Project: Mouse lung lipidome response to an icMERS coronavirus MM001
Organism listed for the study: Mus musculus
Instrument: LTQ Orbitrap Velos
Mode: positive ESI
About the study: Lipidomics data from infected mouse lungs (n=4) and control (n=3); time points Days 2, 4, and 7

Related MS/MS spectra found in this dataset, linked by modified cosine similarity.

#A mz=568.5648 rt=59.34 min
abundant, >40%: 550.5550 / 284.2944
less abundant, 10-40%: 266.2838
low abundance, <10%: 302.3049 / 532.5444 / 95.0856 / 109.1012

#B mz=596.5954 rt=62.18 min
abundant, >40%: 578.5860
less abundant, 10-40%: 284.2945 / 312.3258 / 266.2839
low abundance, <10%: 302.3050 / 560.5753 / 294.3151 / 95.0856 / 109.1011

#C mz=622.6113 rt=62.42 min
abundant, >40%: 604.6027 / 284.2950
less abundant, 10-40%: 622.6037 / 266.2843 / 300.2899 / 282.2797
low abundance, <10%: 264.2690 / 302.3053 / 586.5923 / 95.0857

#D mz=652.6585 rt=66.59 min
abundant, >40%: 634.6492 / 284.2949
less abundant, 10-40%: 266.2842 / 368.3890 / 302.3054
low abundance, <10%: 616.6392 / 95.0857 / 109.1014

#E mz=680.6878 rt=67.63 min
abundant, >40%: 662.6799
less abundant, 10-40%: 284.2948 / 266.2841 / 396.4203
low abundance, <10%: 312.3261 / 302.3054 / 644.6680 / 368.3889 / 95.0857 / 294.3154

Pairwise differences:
D - B: 56.0631 (+C4H8)
D - A: 84.0938 (+C6H12)
E - D: 28.0293 (+C2H4)
D - C: 30.0472 (+C2H6)

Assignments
D: Cer 42:0;O2, C42H85NO3, [M+H]+ (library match). Only the total of carbons and double bonds is known. Class: ceramide.
B: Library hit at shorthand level: Cer 38:0;O2 | C38H77NO3 | [M+H]+. Only the total of carbons and double bonds is known. (ceramide)
A: Cer 36:0;O2, C36H73NO3, [M+H]+ (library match). Only the total of carbons and double bonds is known. (ceramide)
E: Peaks explained: 662.6799 C44H88NO2+, 284.2948 C18H38NO+, 266.2841 C18H36N+. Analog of Cer 40:0;O2; mass difference +56.0626, +C4H8. So [M+H]+ of C44H89NO3. Probably C4H8 more (longer chain); the site is not known.
C: Composition C40H80NO3+; not identified further. Class: Sphingolipids.
